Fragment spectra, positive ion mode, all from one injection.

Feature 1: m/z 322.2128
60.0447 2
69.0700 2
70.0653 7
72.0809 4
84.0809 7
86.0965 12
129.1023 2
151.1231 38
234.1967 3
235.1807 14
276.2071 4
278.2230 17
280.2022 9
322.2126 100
Ion formula probably C17H28N3O3+. Elutes at 136 s.
Assigned peaks: 322.2126: C17H28N3O3+ (precursor) | 280.2022: C15H26N3O2+ (loss of C2H2O) | 278.2230: C16H28N3O+ (loss of CO2) | 276.2071: C16H26N3O+ (loss of CH2O2) | 235.1807: C14H23N2O+ (loss of C3H5NO2) | 234.1967: C14H24N3+ (loss of C3H4O3) | 151.1231: C9H15N2+ | 129.1023: C6H13N2O+ | 86.0965: C5H12N+ | 84.0809: C5H10N+ | 72.0809: C4H10N+ | 70.0653: C4H8N+ | 69.0700: C5H9+ | 60.0447: C2H6NO+
Chance of each structure for C17H27N3O3 [M+H]+: CC(=O)NC(CCCCNCCCCc1cccnc1)C(=O)O (in silico) 0.16 | other 0.84

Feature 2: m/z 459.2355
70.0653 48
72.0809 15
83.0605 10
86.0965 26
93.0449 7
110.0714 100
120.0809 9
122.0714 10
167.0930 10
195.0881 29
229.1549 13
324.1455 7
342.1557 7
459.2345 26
Likely formula C22H30N6O5 ([M+H]+, ion C22H31N6O5+). Class: Polypeptides. Elutes at 136 s.
Assigned peaks: 459.2345: C22H31N6O5+ (precursor) | 342.1557: C17H20N5O3+ | 324.1455: C17H18N5O2+ | 229.1549: C11H21N2O3+ | 195.0881: C8H11N4O2+ | 167.0930: C7H11N4O+ | 122.0714: C6H8N3+ | 120.0809: C8H10N+ | 110.0714: C5H8N3+ | 93.0449: C5H5N2+ | 86.0965: C5H12N+ | 83.0605: C4H7N2+ | 72.0809: C4H10N+ | 70.0653: C4H8N+
Chance of each structure for C22H30N6O5 [M+H]+: CC(C)C(NC(=O)C(Cc1ccccc1)NC(=O)CNC(=O)C(N)Cc1cnc[nH]1)C(=O)O (in silico) 0.19 | other 0.81

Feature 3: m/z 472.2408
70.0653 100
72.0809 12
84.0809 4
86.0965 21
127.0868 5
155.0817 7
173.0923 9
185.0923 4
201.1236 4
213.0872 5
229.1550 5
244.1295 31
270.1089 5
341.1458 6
Likely formula C20H33N5O8 ([M+H]+, ion C20H34N5O8+). Elutes at 137 s.
Assigned peaks: 341.1458: C14H21N4O6+ | 270.1089: C11H16N3O5+ | 244.1295: C10H18N3O4+ | 229.1550: C11H21N2O3+ | 213.0872: C9H13N2O4+ | 201.1236: C9H17N2O3+ | 185.0923: C8H13N2O3+ | 173.0923: C7H13N2O3+ | 155.0817: C7H11N2O2+ | 127.0868: C6H11N2O+ | 86.0965: C5H12N+ | 84.0809: C5H10N+ | 72.0809: C4H10N+ | 70.0653: C4H8N+

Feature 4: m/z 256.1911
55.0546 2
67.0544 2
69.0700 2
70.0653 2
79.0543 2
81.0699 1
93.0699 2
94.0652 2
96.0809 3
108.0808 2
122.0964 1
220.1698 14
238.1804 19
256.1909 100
The ion is C14H26NO3+. Elutes at 137 s.
Assigned peaks: 256.1909: C14H26NO3+ (precursor) | 238.1804: C14H24NO2+ (loss of H2O) | 220.1698: C14H22NO+ (loss of 2 H2O) | 122.0964: C8H12N+ | 108.0808: C7H10N+ | 96.0809: C6H10N+ | 94.0652: C6H8N+ | 93.0699: C7H9+ | 81.0699: C6H9+ | 79.0543: C6H7+ | 70.0653: C4H8N+ | 69.0700: C5H9+ | 67.0544: C5H7+ | 55.0546: C4H7+

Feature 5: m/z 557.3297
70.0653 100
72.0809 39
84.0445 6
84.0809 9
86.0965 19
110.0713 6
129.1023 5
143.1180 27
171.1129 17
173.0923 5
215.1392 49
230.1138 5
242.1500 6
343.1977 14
Likely formula C25H44N6O8 ([M+H]+, ion C25H45N6O8+). Elutes at 137 s.
Assigned peaks: 343.1977: C15H27N4O5+ | 242.1500: C11H20N3O3+ | 230.1138: C9H16N3O4+ | 215.1392: C10H19N2O3+ | 173.0923: C7H13N2O3+ | 171.1129: C8H15N2O2+ | 143.1180: C7H15N2O+ | 129.1023: C6H13N2O+ | 110.0713: C5H8N3+ | 86.0965: C5H12N+ | 84.0809: C5H10N+ | 84.0445: C4H6NO+ | 72.0809: C4H10N+ | 70.0653: C4H8N+

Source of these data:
Organism or sample type: Mus musculus
Instrument: Q Exactive
Method: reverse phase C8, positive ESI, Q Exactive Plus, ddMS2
Treatment: uninfected control
Time: 12 days post infection
Material: colon contents
Project: Mice GIMap Large-Intestine Positive
